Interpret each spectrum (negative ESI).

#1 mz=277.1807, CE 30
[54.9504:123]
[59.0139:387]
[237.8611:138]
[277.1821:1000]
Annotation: The ion is C17H25O3-. Estimated probability 0.96. tR 20.1 min.
Peak formulas, by exact mass: m/z 277.1821 C17H25O3- (precursor); m/z 59.0139 C2H3O2-

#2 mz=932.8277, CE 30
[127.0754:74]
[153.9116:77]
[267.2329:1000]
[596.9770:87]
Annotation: The ion is C58H110NO7-. Estimated probability 0.91. tR 20.7 min.
Peak formulas, by exact mass: m/z 267.2329 C17H31O2-

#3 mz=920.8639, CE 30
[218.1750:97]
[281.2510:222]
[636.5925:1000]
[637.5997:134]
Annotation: The ion is C58H114NO6-. Estimated probability 0.92. tR 17.8 min.
Peak formulas, by exact mass: m/z 636.5925 C40H78NO4-

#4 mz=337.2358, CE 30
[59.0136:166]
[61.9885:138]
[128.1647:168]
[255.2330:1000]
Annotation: The ion is C18H34NaO4-. Another ion of the same compound would help confirm this. Estimated probability 0.93. tR 20.4 min.
Peak formulas, by exact mass: m/z 255.2330 C16H31O2- (C2H3NaO2 lost); m/z 59.0136 C2H3O2-

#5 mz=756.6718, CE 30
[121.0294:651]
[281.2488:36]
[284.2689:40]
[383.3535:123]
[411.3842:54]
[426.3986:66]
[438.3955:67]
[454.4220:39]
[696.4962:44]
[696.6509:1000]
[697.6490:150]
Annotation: Likely formula C43H87NO5 ([M+CH3COO]-, ion C45H90NO7-). Class: Sphingolipids. Estimated probability 0.96. tR 18.8 min.
Peak formulas, by exact mass: m/z 696.6509 C43H86NO5- (C2H4O2 lost); m/z 438.3955 C27H52NO3-; m/z 411.3842 C26H51O3-; m/z 383.3535 C24H47O3-; m/z 121.0294 C7H5O2-

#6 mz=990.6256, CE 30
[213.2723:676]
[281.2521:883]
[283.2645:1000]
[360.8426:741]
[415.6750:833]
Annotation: Unknown. tR 21.2 min.

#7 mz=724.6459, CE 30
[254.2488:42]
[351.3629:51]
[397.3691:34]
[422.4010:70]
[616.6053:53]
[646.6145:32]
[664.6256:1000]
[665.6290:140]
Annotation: Likely formula C42H83NO4 ([M+CH3COO]-, ion C44H86NO6-). Class: Sphingolipids. Estimated probability 0.99. tR 18.7 min.
Peak formulas, by exact mass: m/z 664.6256 C42H82NO4- (C2H4O2 lost); m/z 616.6053 C41H78NO2- (C3H8O4 lost); m/z 422.4010 C27H52NO2-; m/z 351.3629 C24H47O-; m/z 254.2488 C16H32NO-

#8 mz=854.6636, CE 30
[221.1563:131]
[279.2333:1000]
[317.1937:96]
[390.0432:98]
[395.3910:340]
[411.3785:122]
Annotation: Likely formula C49H94NO8P ([M-H]-, ion C49H93NO8P-). Class: Glycerophospholipids. Estimated probability 0.96. tR 19.3 min.
Peak formulas, by exact mass: m/z 279.2333 C18H31O2-

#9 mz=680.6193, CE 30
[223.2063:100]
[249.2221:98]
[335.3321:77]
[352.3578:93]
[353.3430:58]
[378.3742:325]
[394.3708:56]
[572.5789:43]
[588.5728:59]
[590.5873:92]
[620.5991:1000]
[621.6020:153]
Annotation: Likely formula C40H79NO3 ([M+CH3COO]-, ion C42H82NO5-). Class: Sphingolipids. Estimated probability 0.99. tR 18.3 min.
Peak formulas, by exact mass: m/z 620.5991 C40H78NO3- (C2H4O2 lost); m/z 590.5873 C39H76NO2- (C3H6O3 lost); m/z 588.5728 C39H74NO2- (C3H8O3 lost); m/z 572.5789 C39H74NO- (C3H8O4 lost); m/z 378.3742 C25H48NO-; m/z 353.3430 C23H45O2-; m/z 352.3578 C23H46NO-; m/z 335.3321 C23H43O-; m/z 249.2221 C17H29O-; m/z 223.2063 C15H27O-

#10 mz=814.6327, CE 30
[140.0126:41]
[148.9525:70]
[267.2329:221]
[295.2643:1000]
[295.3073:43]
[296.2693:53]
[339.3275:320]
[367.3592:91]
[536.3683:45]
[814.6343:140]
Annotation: Head-group and chain ions give phosphatidylethanolamine: PE 19:1_22:0, C46H90NO8P, [M-H]-. Double-bond positions are not determined. tR 18.8 min.
Peak formulas, by exact mass: m/z 814.6343 C46H89NO8P- (precursor); m/z 367.3592 C24H47O2-; m/z 339.3275 C22H43O2-; m/z 295.2643 C19H35O2-; m/z 267.2329 C17H31O2-; m/z 140.0126 C2H7NO4P-

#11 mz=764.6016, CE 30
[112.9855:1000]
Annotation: Lipid Cer 41:1;O3 (C41H81NO4, [M+CF3COO]-); chains and positions are not fixed. Another ion of the same compound would help confirm this. Estimated probability 0.90. tR 18.3 min.
Peak formulas, by exact mass: m/z 112.9855 C2F3O2-

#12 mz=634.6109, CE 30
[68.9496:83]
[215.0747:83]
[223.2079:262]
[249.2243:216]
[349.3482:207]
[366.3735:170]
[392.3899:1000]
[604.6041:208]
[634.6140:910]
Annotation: Likely formula C41H81NO3 ([M-H]-, ion C41H80NO3-). Class: Sphingolipids. Estimated probability 0.96. tR 18.8 min.
Peak formulas, by exact mass: m/z 634.6140 C41H80NO3- (precursor); m/z 604.6041 C40H78NO2- (CH2O lost); m/z 392.3899 C26H50NO-; m/z 366.3735 C24H48NO-; m/z 349.3482 C24H45O-

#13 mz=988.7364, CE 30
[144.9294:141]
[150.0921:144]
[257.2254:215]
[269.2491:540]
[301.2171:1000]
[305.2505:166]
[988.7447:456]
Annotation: Likely formula C58H104NO9P ([M-H]-, ion C58H103NO9P-). Class: Glycerophospholipids. Estimated probability 0.93. tR 17.7 min.
Peak formulas, by exact mass: m/z 988.7447 C58H103NO9P- (precursor); m/z 301.2171 C20H29O2-; m/z 269.2491 C17H33O2-; m/z 150.0921 C9H12NO-
Candidates for C58H104NO9P [M-H]-, with the chance of each: CCC=CCC=CCC=CCC=CCC=CCCCC(=O)OC(COC(=O)CCCCCCCCCCCCCCCC)COP(=O)(O)OCCNC(=O)CCCCCCCCCCCCCCC: 9%; CCC=CCC=CCC=CCC=CCC=CCCCC(=O)OCC(COP(=O)(O)OCCNC(=O)CCCCCCCCCCCCCCC)OC(=O)CCCCCCCCCCCCCCCC: 5%; other: 86%

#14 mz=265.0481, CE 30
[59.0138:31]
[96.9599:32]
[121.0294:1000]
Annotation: C9H14O7P- fits the precursor and fragments; [M-H]- of C9H15O7P. Structure not assigned. tR 25.5 min.
Peak formulas, by exact mass: m/z 121.0294 C7H5O2- (C2H9O5P lost)

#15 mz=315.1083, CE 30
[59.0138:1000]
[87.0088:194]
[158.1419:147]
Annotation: The ion is C14H19O8-. Estimated probability 0.90. tR 29.8 min.
Peak formulas, by exact mass: m/z 87.0088 C3H3O3-; m/z 59.0138 C2H3O2-

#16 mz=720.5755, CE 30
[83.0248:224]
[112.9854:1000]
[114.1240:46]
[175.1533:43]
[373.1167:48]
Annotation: The ion is C41H77F3NO5-. Another ion of the same compound would help confirm this. Estimated probability 0.96. tR 17.8 min.
Peak formulas, by exact mass: m/z 112.9854 C2F3O2-

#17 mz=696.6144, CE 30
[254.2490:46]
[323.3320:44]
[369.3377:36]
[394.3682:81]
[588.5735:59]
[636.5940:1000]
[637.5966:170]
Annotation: Likely formula C40H79NO4 ([M+CH3COO]-, ion C42H82NO6-). Estimated probability 0.99. tR 17.7 min.
Peak formulas, by exact mass: m/z 636.5940 C40H78NO4- (C2H4O2 lost); m/z 588.5735 C39H74NO2- (C3H8O4 lost); m/z 394.3682 C25H48NO2-; m/z 323.3320 C22H43O-; m/z 254.2490 C16H32NO-

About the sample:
Source: Caenorhabditis elegans
Acquired on: Thermo Orbitrap ID-X Tribrid
Sample metadata: genotype: osm-8(dr170) mutant; material: whole worms (day 1 adults); medium: NGM plates with OP50, 51 mM NaCl; method: negative mode lipidomics, C18; time: day 1 adult; chromatography: Reversed phase; Thermo Accucore Vanquish C18+ UHPLC (100 x 2.1mm, 1.5um)
Study: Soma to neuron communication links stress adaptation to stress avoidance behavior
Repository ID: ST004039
